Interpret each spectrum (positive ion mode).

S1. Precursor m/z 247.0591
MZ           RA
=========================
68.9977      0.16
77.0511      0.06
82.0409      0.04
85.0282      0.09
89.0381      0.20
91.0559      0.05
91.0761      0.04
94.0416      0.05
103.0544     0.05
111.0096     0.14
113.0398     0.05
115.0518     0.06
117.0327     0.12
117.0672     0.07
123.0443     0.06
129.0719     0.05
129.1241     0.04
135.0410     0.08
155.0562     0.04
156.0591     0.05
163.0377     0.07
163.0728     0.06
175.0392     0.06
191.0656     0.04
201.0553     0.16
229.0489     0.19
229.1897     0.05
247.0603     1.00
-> The ion is C13H11O5+. (p = 1.00). RT 6.0 min.
Structure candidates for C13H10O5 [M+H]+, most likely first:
- 0.35 hispidin, O=c1cc(O)cc(C=Cc2ccc(O)c(O)c2)o1
- 0.17 2-[(E)-2-(3,5-dihydroxyphenyl)ethenyl]-5-hydroxypyran-4-one, O=c1cc(C=Cc2cc(O)cc(O)c2)occ1O
- 0.10 Isohispidine, O=c1cc(O)oc(C=Cc2ccc(O)c(O)c2)c1
- 0.38 none of these

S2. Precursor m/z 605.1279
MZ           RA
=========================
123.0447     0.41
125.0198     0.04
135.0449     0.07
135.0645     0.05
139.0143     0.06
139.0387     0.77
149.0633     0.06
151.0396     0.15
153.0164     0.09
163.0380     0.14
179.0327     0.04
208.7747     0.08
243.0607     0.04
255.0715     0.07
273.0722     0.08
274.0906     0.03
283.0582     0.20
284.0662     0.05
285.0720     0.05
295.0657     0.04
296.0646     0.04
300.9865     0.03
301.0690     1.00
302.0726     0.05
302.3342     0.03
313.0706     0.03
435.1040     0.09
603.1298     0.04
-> C31H25O13+; most likely C31H24O13 as [M+H]+. No structure assigned. Class: Flavonoids. (p = 0.94). RT 6.1 min.

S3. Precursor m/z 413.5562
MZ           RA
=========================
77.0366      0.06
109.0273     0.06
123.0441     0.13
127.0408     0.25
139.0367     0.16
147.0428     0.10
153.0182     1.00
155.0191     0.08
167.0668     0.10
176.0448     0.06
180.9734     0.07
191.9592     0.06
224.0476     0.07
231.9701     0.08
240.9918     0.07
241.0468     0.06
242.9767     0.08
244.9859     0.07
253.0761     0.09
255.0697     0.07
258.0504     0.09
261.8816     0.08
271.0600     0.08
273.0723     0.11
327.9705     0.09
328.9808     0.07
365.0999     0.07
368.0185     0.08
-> No confident match or formula. RT 6.1 min.

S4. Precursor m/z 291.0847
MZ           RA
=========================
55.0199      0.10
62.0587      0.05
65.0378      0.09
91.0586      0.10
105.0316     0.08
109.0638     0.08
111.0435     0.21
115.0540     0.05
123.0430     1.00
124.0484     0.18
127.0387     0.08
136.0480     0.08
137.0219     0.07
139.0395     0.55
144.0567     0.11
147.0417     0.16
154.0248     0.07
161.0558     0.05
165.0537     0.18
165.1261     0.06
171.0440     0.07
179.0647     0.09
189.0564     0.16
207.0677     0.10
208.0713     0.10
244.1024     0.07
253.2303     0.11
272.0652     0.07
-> Assigned ions: 165.0537 C9H9O3+, 139.0395 C7H7O3+, 127.0387 C6H7O3+, 123.0430 C7H7O2+, 111.0435 C6H7O2+, 65.0378 C5H5+. Level 3: C15H14O6 | [M+H]+ | epicatechin or isomer | Oc1cc(O)c2c(c1)OC(c1ccc(O)c(O)c1)C(O)C2 The isomer 3`,4,4`,5,7-Pentahydroxyflavan (Oc1cc(O)c2c(c1)OC(c1ccc(O)c(O)c1)CC2O) fits about as well. Class: Phenylpropanoids and polyketides / Flavonoids. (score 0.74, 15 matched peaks). RT 6.2 min.

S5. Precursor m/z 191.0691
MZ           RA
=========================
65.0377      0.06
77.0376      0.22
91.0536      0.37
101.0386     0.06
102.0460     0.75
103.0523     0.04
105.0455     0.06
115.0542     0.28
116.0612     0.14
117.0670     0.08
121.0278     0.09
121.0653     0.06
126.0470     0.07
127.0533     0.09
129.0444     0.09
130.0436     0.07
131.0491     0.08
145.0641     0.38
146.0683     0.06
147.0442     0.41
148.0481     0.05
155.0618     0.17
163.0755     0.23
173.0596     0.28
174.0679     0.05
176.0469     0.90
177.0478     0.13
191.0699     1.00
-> Fragment formulas: 147.0442 C9H7O2+, 145.0641 C10H9O+. The ion is C11H11O3+. (p = 1.00). RT 6.3 min.

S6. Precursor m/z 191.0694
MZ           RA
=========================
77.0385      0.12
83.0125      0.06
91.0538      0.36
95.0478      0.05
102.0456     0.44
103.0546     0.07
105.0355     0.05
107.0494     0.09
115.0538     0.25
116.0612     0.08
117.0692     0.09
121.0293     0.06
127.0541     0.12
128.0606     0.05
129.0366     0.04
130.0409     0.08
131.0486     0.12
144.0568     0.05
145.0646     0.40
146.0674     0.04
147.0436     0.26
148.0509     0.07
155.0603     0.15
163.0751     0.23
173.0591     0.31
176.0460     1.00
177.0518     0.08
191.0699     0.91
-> The ion is C11H11O3+. (p = 1.00). RT 6.3 min.

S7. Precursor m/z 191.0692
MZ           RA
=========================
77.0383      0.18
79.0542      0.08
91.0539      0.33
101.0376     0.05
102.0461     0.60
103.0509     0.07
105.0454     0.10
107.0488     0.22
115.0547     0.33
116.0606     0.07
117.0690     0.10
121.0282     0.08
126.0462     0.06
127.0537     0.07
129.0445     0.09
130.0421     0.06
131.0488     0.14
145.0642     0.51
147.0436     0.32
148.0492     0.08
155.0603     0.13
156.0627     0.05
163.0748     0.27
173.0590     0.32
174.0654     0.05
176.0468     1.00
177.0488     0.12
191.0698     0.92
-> Peaks explained: 145.0642 C10H9O+, 115.0547 C9H7+, 91.0539 C7H7+. The ion is C11H11O3+. (p = 1.00). RT 6.3 min.

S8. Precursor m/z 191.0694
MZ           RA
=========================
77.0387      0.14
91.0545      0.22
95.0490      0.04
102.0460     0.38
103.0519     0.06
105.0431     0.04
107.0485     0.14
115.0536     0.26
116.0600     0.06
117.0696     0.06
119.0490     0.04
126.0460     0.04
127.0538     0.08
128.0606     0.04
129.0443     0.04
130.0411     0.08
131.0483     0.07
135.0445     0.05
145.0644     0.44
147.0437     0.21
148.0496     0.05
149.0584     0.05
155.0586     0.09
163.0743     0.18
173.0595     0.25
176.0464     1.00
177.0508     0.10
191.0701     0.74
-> The ion is C11H11O3+. (p = 1.00). RT 6.3 min.

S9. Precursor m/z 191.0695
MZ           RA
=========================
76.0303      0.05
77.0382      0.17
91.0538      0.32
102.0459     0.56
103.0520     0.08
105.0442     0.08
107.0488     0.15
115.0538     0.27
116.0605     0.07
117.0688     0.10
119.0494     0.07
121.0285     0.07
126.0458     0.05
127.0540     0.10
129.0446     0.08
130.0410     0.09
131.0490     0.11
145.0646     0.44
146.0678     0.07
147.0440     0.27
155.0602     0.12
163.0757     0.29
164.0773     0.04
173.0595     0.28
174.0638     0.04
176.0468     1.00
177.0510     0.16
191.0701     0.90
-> Peaks explained: 163.0757 C10H11O2+, 145.0646 C10H9O+, 91.0538 C7H7+. The ion is C11H11O3+. (p = 1.00). RT 6.3 min.

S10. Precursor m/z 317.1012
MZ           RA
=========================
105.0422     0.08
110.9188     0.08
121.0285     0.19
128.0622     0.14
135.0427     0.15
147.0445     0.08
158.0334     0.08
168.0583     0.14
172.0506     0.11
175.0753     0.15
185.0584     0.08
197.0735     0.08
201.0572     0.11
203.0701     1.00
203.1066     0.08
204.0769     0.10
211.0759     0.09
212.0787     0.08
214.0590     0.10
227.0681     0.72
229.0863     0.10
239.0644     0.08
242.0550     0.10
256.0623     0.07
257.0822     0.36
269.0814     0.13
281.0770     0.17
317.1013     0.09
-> The ion is C17H17O6+. (p = 0.97). RT 6.3 min.

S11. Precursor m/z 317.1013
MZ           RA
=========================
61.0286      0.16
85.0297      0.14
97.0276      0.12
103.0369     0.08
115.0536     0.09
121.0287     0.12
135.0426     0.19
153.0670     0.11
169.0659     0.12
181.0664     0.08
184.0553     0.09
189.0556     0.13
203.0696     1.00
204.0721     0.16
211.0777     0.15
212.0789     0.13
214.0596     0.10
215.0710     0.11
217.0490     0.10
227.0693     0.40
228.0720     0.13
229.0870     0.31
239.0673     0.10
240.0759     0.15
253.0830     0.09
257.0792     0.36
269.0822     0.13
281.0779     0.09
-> The ion is C17H17O6+. (p = 0.97). RT 6.3 min.

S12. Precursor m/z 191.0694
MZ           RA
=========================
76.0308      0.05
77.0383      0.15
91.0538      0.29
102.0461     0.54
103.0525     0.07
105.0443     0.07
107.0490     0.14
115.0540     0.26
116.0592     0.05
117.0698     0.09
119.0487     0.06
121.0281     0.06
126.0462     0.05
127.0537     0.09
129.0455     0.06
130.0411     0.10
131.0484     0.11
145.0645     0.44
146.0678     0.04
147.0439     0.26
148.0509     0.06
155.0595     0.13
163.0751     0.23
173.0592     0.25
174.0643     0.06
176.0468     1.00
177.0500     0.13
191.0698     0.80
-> The ion is C11H11O3+. (p = 1.00). RT 6.3 min.

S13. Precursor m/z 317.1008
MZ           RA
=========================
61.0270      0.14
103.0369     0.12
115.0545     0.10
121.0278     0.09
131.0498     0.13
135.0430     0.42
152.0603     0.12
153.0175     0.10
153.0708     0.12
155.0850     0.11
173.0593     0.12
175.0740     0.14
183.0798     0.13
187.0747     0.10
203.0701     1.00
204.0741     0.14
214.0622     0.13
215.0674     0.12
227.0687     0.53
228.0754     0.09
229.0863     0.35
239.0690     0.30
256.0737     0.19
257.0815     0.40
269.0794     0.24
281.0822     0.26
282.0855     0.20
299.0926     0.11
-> C17H17O6+; most likely C17H16O6 as [M+H]+. No structure assigned. (p = 0.91). RT 6.3 min.

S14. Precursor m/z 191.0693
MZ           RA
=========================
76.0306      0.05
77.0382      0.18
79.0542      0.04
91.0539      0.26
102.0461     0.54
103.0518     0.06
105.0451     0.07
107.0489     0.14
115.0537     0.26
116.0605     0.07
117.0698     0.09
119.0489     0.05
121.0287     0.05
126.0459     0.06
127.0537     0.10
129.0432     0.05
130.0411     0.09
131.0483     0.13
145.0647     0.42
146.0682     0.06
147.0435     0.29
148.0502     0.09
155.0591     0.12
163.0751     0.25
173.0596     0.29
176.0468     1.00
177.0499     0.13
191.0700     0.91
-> The ion is C11H11O3+. (p = 1.00). RT 6.3 min.

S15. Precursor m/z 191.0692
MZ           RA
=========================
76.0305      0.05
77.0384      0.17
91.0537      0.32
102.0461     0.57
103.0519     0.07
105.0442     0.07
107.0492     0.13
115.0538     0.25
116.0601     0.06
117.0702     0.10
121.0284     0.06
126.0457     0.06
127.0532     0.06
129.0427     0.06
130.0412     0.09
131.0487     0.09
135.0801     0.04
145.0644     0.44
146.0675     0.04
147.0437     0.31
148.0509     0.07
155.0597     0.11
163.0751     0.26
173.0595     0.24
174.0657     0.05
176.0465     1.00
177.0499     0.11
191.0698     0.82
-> Fragments: 173.0595 C11H9O2+, 163.0751 C10H11O2+, 147.0437 C9H7O2+, 145.0644 C10H9O+, 115.0538 C9H7+, 91.0537 C7H7+. The ion is C11H11O3+. (p = 1.00). RT 6.3 min.

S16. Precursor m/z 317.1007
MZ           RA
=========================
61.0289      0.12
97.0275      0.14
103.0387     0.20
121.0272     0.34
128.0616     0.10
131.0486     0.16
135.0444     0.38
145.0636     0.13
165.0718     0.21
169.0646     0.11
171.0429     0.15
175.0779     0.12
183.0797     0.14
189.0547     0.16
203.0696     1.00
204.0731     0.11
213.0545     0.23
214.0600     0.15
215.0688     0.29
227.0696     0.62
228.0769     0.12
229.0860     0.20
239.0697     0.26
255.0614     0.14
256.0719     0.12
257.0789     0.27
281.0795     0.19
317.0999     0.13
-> The ion is C17H17O6+. (p = 0.99). RT 6.3 min.

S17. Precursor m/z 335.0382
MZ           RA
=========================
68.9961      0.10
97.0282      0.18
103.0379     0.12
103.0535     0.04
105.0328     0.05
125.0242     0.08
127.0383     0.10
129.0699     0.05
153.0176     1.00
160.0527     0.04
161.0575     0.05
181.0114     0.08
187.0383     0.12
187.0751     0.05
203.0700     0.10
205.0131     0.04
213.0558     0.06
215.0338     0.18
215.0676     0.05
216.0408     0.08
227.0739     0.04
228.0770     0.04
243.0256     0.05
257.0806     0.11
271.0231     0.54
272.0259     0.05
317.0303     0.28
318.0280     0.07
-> C15H11O9+; most likely C15H10O9 as [M+H]+. No structure assigned. (p = 0.95). RT 6.4 min.

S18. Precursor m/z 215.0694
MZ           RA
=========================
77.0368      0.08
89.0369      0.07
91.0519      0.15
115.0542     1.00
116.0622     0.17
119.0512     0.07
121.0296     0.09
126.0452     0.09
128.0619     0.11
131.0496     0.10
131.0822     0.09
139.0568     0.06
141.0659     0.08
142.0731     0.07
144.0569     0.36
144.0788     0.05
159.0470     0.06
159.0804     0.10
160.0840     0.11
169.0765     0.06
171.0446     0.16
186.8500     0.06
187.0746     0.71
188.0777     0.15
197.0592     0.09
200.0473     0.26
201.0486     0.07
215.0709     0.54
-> The ion is C13H11O3+. (p = 1.00). RT 6.4 min.

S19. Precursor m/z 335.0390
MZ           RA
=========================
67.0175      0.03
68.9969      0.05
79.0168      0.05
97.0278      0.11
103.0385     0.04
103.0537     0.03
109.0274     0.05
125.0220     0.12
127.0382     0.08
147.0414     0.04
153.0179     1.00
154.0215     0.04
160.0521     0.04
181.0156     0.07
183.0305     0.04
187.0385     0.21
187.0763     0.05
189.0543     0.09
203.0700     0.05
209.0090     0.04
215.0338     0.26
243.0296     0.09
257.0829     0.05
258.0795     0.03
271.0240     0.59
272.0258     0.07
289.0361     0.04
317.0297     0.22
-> Peaks explained: 317.0297 C15H9O8+, 215.0338 C12H7O4+, 187.0385 C11H7O3+, 153.0179 C7H5O4+. The ion is C15H11O9+. (p = 1.00). RT 6.4 min.

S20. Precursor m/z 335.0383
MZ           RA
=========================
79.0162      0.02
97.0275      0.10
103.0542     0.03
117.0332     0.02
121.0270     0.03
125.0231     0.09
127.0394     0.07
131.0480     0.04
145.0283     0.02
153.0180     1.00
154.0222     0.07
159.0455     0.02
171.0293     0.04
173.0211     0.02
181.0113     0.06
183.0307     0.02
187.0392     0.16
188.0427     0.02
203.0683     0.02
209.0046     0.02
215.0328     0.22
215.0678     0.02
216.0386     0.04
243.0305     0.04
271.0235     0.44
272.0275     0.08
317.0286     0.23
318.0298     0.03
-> C15H11O9+; most likely C15H10O9 as [M+H]+. No structure assigned. (p = 0.99). RT 6.4 min.

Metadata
Species: Nepenthes x ventrata
Mass spectrometer: Bruker Daltonics maXis series
Preparation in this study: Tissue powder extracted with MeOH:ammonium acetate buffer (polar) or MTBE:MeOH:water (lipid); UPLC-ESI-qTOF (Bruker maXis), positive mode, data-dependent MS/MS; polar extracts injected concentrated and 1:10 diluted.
Treatment: untreated (no prey)
Extract: polar (methanol buffer)
Time: 72 h
Material: leaf blade
Method: concentrated injection, positive mode
Data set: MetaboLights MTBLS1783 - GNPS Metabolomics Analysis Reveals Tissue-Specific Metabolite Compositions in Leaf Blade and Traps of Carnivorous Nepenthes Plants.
